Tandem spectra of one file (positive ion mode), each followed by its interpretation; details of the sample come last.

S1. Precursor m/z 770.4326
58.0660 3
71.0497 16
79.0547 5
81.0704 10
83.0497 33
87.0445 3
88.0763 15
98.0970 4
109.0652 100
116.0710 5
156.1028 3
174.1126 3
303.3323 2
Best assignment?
Composition C39H64NO14+; not identified further. RT = 379 s

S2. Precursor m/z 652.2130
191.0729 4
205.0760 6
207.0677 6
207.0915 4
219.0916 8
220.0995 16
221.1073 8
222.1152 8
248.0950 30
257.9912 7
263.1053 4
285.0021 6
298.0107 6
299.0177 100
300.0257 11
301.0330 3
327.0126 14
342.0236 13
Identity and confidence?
Composition C32H39BrN5O5+; not identified further. This ion alone may not settle the call. RT = 381 s

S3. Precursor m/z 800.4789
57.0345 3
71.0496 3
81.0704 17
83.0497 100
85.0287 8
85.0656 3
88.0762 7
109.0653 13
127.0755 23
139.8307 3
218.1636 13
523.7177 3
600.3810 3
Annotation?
Composition C41H70NO14+; not identified further. RT = 381 s

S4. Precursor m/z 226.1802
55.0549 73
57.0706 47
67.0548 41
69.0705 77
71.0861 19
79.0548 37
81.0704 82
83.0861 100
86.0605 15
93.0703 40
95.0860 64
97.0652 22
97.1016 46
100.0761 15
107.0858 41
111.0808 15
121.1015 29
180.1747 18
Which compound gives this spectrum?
Composition C13H24NO2+; not identified further. RT = 407 s

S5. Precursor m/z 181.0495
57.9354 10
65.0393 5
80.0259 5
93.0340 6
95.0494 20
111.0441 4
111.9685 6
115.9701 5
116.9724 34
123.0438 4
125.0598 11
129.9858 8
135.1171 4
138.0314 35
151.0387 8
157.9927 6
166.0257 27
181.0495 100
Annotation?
Composition C9H9O4+; not identified further. RT = 414 s

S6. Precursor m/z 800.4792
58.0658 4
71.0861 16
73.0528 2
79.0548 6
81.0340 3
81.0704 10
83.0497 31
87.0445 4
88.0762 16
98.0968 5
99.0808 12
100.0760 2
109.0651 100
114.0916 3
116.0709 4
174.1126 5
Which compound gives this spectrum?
Composition C41H70NO14+; not identified further. RT = 415 s

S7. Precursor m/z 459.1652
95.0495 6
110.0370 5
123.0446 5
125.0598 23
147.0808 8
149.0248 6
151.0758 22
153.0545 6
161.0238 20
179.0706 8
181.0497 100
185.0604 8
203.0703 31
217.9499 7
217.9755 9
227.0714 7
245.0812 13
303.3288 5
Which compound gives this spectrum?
Best ion formula, uncertain: C24H27O9+. RT = 427 s

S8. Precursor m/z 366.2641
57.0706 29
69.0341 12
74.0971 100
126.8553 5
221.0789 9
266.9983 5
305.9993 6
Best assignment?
Composition C21H36NO4+; not identified further. RT = 427 s

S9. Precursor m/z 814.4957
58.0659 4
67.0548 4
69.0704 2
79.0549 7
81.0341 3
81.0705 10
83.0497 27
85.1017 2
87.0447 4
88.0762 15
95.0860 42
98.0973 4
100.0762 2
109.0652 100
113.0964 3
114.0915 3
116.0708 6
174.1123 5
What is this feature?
Composition C42H72NO14+; not identified further. RT = 436 s

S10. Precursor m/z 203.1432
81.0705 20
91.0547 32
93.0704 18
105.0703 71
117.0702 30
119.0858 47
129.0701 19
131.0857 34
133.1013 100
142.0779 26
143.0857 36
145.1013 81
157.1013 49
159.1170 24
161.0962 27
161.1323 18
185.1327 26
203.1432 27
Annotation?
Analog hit: 8a-methyl-3,5-dimethylidene-dodecahydronaphtho[2,3-b]furan-2-one | C=C1C(=O)OC2CC3(C)CCCC(=C)C3CC12 | [M+H-H2O]+ | delta -12.0000 | -C. Ion formula C14H19O+. The scaffold is a hypothesis. RT = 473 s

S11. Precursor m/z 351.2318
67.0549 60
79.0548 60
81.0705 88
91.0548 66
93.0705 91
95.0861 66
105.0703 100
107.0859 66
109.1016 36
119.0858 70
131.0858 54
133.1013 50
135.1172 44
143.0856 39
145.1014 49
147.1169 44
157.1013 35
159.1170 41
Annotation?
Composition C24H31O2+; not identified further. RT = 477 s.
Chance of each structure: Bufalin, CC12CCC(O)CC1CCC1C2CCC2(C)C(c3ccc(=O)oc3)CCC12O as [M+H-2H2O]+, p=0.07; CC1=CC2=CCC3C(C(O)CC4(C)C3C3CC3C43CCC(=O)O3)C2(C)CC1 as [M+H-H2O]+, p=0.04; something else, p=0.89

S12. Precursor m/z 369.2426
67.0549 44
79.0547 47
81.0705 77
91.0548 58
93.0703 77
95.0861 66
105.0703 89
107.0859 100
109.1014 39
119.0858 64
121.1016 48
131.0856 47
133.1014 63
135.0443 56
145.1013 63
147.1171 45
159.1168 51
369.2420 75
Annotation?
Composition C24H33O3+; not identified further. RT = 477 s

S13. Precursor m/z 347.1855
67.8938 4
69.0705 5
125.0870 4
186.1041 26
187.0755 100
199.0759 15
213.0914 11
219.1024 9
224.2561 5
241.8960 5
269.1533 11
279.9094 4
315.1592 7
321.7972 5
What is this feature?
Composition C20H27O5+; not identified further. RT = 479 s

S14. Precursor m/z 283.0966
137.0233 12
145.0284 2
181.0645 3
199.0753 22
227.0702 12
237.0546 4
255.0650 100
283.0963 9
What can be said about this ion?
C17H15O4+; most likely C17H14O4 as [M+H]+. No structure assigned. RT = 495 s.
Chance of each structure for C17H14O4 [M+H]+: 7-ethoxy-3-(4-hydroxyphenyl)chromen-4-one, CCOc1ccc2c(=O)c(-c3ccc(O)cc3)coc2c1, p=0.34; CCOc1ccc(C=C2Oc3cc(O)ccc3C2=O)cc1, p=0.09; 3-(4-ethoxyphenyl)-7-hydroxychromen-4-one, CCOc1ccc(-c2coc3cc(O)ccc3c2=O)cc1, p=0.05; something else, p=0.52

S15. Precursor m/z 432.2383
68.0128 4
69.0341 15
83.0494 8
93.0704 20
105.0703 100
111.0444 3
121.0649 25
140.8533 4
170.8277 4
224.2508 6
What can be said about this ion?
Best ion formula, uncertain: C24H34NO6+. RT = 501 s

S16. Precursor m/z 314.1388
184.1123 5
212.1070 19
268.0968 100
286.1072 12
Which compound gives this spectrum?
[M+H]+ of C18H19NO4: Coumarin 314, CCOC(=O)c1cc2cc3c4c(c2oc1=O)CCCN4CCC3. Class: Coumarins and derivatives. RT = 544 s.
Chance of each structure for C18H19NO4 [M+H]+: Coumarin 314, CCOC(=O)c1cc2cc3c4c(c2oc1=O)CCCN4CCC3, p=0.90; something else, p=0.10

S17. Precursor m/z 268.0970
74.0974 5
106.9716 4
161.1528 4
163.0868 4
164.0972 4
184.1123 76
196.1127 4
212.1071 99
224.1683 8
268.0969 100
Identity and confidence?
Best ion formula, uncertain: C16H14NO3+. Possibly formed in the source. RT = 544 s

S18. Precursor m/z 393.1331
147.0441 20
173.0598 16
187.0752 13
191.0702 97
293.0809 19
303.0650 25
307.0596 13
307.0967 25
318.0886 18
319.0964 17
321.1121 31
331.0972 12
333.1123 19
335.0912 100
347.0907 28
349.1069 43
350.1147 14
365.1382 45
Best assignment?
Composition C23H21O6+; not identified further. RT = 549 s

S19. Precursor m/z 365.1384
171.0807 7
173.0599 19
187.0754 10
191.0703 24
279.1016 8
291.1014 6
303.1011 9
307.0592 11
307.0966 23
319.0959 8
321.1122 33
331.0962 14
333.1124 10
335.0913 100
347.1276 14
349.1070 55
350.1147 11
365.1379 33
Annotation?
Composition C22H21O5+; not identified further. RT = 549 s

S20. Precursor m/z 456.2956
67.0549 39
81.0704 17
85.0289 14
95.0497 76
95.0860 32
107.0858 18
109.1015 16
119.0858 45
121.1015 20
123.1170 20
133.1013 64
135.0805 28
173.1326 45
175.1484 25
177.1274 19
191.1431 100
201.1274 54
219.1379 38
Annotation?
Composition C24H42NO7+; not identified further. RT = 552 s

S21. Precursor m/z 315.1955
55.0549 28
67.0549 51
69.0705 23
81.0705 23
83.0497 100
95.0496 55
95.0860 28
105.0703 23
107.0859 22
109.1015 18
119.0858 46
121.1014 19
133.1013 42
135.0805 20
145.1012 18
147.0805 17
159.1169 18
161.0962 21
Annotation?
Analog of Stenbolone acetate (CC(=O)OC1CCC2C3CCC4CC(=O)C(C)=CC4(C)C3CCC12C); mass difference -30.0470, -C2H6. Ion C20H27O3+, neutral C20H26O3. The formula is firmer than the structure. RT = 552 s

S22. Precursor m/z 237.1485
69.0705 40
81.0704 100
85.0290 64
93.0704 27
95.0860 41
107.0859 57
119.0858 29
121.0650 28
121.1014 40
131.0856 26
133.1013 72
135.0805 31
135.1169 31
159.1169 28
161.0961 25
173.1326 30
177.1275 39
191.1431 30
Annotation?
Composition C14H21O3+; not identified further. RT = 552 s

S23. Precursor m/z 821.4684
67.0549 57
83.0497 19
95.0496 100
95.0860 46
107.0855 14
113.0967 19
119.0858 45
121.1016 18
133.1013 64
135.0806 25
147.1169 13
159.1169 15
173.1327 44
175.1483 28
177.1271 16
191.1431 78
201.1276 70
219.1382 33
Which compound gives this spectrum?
Composition C44H69O14+; not identified further. RT = 553 s.
Chance of each structure for C22H34O7 [2M+H]+: Forskolin, C=CC1(C)CC(=O)C2(O)C(C)(O1)C(OC(C)=O)C(O)C1C(C)(C)CCC(O)C12C, p=0.30; Isoforskolin, C=CC1(C)CC(=O)C2(O)C(C)(O1)C(O)C(OC(C)=O)C1C(C)(C)CCC(O)C12C, p=0.19; C=CC1(C)CC(=O)C2(O1)C(C)(O)C(OC(C)=O)C(O)C1C(C)(C)CCC(O)C12C, p=0.05; something else, p=0.46

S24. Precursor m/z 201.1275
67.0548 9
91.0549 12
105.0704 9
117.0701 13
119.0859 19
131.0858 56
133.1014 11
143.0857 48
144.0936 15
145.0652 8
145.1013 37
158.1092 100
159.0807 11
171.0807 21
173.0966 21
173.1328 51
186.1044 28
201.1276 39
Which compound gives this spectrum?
Composition C14H17O+; not identified further. RT = 554 s

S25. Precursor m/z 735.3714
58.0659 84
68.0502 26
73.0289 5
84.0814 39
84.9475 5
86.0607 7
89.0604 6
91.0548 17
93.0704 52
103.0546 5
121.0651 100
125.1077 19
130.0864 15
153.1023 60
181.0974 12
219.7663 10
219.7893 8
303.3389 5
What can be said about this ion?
C38H51N6O9+; most likely C38H50N6O9 as [M+H]+. No structure assigned. RT = 556 s

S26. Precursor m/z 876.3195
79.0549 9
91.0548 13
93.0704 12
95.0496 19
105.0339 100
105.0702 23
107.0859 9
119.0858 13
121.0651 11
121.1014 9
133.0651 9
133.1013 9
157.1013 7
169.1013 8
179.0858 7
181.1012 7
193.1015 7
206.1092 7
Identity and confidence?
Paclitaxel, CC(=O)OC1C(=O)C2(C)C(O)CC3OCC3(OC(C)=O)C2C(OC(=O)c2ccccc2)C2(O)CC(OC(=O)C(O)C(NC(=O)c3ccccc3)c3ccccc3)C(C)=C1C2(C)C or a close isomer (C47H51NO14, [M+Na]+). Class: Prenol lipids. RT = 565 s.
Chance of each structure for C47H51NO14 [M+Na]+: Paclitaxel, CC(=O)OC1C(=O)C2(C)C(O)CC3OCC3(OC(C)=O)C2C(OC(=O)c2ccccc2)C2(O)CC(OC(=O)C(O)C(NC(=O)c3ccccc3)c3ccccc3)C(C)=C1C2(C)C, p=0.45; CC(=O)OC1CC2OCC2(OC(C)=O)C2C(OC(=O)c3ccccc3)C3(O)CC(OC(=O)C(O)C(NC(=O)c4ccccc4)c4ccccc4)C(C)=C(C(O)C(=O)C12C)C3(C)C, p=0.07; CC(=O)OC1C(=O)C2(C)C(O)CC3OCC3(OC(C)=O)C2C(O)C2(O)CC(OC(=O)C(OC(=O)c3ccccc3)C(NC(=O)c3ccccc3)c3ccccc3)C(C)=C1C2(C)C, p=0.06; CC(=O)OC1C(=O)C2(C)C(O)CC3OCC3(OC(C)=O)C2C(OC(=O)c2ccccc2)C2(O)C(OC(=O)C(O)C(NC(=O)c3ccccc3)c3ccccc3)CC(C)=C1C2(C)C, p=0.05; CC(=O)OC1C2=C(C)C(OC(=O)C(O)C(NC(=O)c3ccccc3)c3ccccc3)CC3(O)C2(C)CC3(OC(=O)c2ccccc2)C2C3(OC(C)=O)COC3CC(O)C2(C)C1O, p=0.05; something else, p=0.32

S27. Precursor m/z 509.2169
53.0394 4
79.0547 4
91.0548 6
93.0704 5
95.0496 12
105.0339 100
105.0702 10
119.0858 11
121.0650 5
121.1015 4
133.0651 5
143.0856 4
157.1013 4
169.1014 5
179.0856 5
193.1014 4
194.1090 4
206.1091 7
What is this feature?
Composition C29H33O8+; not identified further. RT = 565 s

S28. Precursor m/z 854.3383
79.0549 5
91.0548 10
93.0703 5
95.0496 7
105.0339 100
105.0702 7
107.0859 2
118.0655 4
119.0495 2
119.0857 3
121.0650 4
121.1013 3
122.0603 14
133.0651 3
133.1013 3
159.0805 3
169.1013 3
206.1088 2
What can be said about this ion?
[M+H]+ of Paclitaxel (C47H51NO14); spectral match. c1ccccc1C(=O)OC1C2C3(OC(C)=O)COC3CC(O)C2(C)C(=O)C(OC(C)=O)C2=C(C)C(OC(=O)C(O)C(N=C(O)c3ccccc3)c3ccccc3)CC1(O)C2(C)C. RT = 565 s

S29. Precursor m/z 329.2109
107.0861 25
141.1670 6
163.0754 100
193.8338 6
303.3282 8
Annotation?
Composition C21H29O3+; not identified further. RT = 576 s

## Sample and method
Acquired on: Q Exactive HF
Preparation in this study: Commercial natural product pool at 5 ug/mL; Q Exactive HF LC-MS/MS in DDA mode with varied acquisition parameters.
This injection: dose: 5 ug/mL; method: DDA, NCE 50; material: commercial natural products pool
Data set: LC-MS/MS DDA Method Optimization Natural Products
